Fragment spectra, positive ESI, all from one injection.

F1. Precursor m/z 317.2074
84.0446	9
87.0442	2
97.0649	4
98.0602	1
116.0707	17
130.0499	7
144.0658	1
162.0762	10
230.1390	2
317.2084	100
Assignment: The ion is C15H29N2O5+. (p = 0.91). Eluted at 3.0 min.
Fragment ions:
m/z 84.0446 C4H6NO+
m/z 87.0442 C4H7O2+
m/z 97.0649 C6H9O+
m/z 98.0602 C5H8NO+
m/z 116.0707 C5H10NO2+
m/z 130.0499 C5H8NO3+
m/z 144.0658 C6H10NO3+
m/z 162.0762 C6H12NO4+
m/z 230.1390 C11H20NO4+
m/z 317.2084 precursor

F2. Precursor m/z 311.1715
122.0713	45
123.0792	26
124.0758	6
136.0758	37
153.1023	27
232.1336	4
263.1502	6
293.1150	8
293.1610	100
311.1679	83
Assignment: No confident match or formula. Eluted at 1.9 min.

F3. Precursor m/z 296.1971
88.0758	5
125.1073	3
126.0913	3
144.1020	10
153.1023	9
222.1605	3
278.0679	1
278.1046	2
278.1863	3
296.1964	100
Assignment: Ion C15H26N3O3+, likely [M+H]+ of C15H25N3O3; structure open. (p = 0.86). Eluted at 2.1 min.
Fragment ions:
m/z 88.0758 C4H10NO+
m/z 125.1073 C7H13N2+
m/z 126.0913 C7H12NO+
m/z 144.1020 C7H14NO2+
m/z 153.1023 C8H13N2O+
m/z 222.1605 C12H20N3O+
m/z 278.1863 C15H24N3O2+
m/z 296.1964 precursor

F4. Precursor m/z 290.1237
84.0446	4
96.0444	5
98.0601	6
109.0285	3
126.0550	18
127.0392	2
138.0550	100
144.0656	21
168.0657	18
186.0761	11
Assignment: The ion is C12H20NO7+. Class: Organooxygen compounds. (p = 1.00). Eluted at 2.6 min.
Fragment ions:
m/z 96.0444 C5H6NO+
m/z 98.0601 C5H8NO+
m/z 126.0550 C6H8NO2+
m/z 138.0550 C7H8NO2+
m/z 144.0656 C6H10NO3+
m/z 168.0657 C8H10NO3+
m/z 186.0761 C8H12NO4+

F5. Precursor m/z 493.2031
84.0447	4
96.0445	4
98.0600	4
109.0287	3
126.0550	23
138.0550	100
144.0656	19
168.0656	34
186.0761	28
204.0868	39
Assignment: The ion is C20H33N2O12+. Class: Organooxygen compounds. (p = 1.00). Eluted at 2.6 min.
Fragment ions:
m/z 84.0447 C4H6NO+
m/z 96.0445 C5H6NO+
m/z 98.0600 C5H8NO+
m/z 126.0550 C6H8NO2+
m/z 138.0550 C7H8NO2+
m/z 144.0656 C6H10NO3+
m/z 168.0656 C8H10NO3+
m/z 186.0761 C8H12NO4+
m/z 204.0868 C8H14NO5+

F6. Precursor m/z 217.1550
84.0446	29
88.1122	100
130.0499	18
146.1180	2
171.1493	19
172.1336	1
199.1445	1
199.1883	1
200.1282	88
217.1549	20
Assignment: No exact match. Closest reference: Theanine, CCNC(=O)CCC(N)C(=O)O ([M+H]+ 175.1077), shifted by +42.0470 (+C3H6). That gives C10H20N2O3 ([M+H]+). Treat the relationship as a lead only. Eluted at 3.2 min.
Fragment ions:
m/z 84.0446 C4H6NO+
m/z 88.1122 C5H14N+
m/z 130.0499 C5H8NO3+
m/z 171.1493 C9H19N2O+
m/z 172.1336 C9H18NO2+
m/z 199.1445 C10H19N2O2+
m/z 200.1282 C10H18NO3+
m/z 217.1549 precursor

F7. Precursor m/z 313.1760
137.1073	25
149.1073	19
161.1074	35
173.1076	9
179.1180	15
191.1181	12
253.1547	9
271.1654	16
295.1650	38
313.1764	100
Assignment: Ion C15H25N2O5+, likely [M+H]+ of C15H24N2O5; structure open. Class: Benzene and substituted derivatives. (p = 0.98). Eluted at 3.2 min.
Fragment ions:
m/z 137.1073 C8H13N2+
m/z 149.1073 C9H13N2+
m/z 161.1074 C10H13N2+
m/z 179.1180 C10H15N2O+
m/z 191.1181 C11H15N2O+
m/z 253.1547 C13H21N2O3+
m/z 271.1654 C13H23N2O4+
m/z 295.1650 C15H23N2O4+
m/z 313.1764 precursor
Candidates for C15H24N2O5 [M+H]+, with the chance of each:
CC(=O)Nc1cc(C)c(C)cc1NCC(O)C(O)C(O)CO (in silico) 21%
not listed 79%

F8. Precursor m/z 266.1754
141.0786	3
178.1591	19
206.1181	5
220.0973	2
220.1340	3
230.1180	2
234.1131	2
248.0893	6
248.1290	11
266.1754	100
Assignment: The ion is C15H24NO3+. (p = 0.98). Eluted at 3.0 min.
Fragment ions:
m/z 178.1591 C12H20N+
m/z 206.1181 C12H16NO2+
m/z 220.1340 C13H18NO2+
m/z 266.1754 precursor

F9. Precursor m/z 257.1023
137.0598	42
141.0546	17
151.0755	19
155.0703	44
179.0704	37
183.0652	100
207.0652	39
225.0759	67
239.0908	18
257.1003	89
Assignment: Not annotated. Eluted at 2.6 min.

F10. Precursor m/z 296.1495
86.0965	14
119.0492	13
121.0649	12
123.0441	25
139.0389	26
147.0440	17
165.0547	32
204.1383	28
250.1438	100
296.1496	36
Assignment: Ion C15H22NO5+, likely [M+H]+ of C15H21NO5; structure open. Class: Carboxylic acids and derivatives. (p = 0.97). Eluted at 2.4 min.
Fragment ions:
m/z 86.0965 C5H12N+
m/z 119.0492 C8H7O+
m/z 121.0649 C8H9O+
m/z 123.0441 C7H7O2+
m/z 139.0389 C7H7O3+
m/z 147.0440 C9H7O2+
m/z 165.0547 C9H9O3+
m/z 204.1383 C13H18NO+
m/z 250.1438 C14H20NO3+
m/z 296.1496 precursor
Candidates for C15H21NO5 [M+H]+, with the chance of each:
CC(C)CC(NC(Cc1ccc(O)cc1)C(=O)O)C(=O)O 11%
not listed 89%

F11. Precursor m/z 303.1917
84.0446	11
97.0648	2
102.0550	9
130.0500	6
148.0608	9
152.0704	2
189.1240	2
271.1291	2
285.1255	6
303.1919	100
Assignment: The ion is C14H27N2O5+. (p = 0.90). Eluted at 2.0 min.
Fragment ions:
m/z 84.0446 C4H6NO+
m/z 97.0648 C6H9O+
m/z 102.0550 C4H8NO2+
m/z 130.0500 C5H8NO3+
m/z 148.0608 C5H10NO4+
m/z 152.0704 C8H10NO2+
m/z 189.1240 C8H17N2O3+
m/z 303.1919 precursor

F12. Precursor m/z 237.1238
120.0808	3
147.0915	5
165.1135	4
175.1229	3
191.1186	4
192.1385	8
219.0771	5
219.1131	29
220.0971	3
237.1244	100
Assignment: Ion formula probably C12H17N2O3+. (p = 0.87). Eluted at 2.0 min.
Fragment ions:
m/z 120.0808 C8H10N+
m/z 147.0915 C9H11N2+
m/z 175.1229 C11H15N2+
m/z 191.1186 C11H15N2O+
m/z 219.1131 C12H15N2O2+
m/z 220.0971 C12H14NO3+
m/z 237.1244 precursor

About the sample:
Source given for the study: environmental samples
MS platform: Q Exactive
Preparation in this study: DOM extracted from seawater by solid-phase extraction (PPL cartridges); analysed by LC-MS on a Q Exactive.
This injection: setting: coral reef; extract: solid-phase extraction (PPL); material: coral reef seawater dissolved organic matter; method: Q Exactive LC-MS
Study: DOM - Curacao Coral Reef
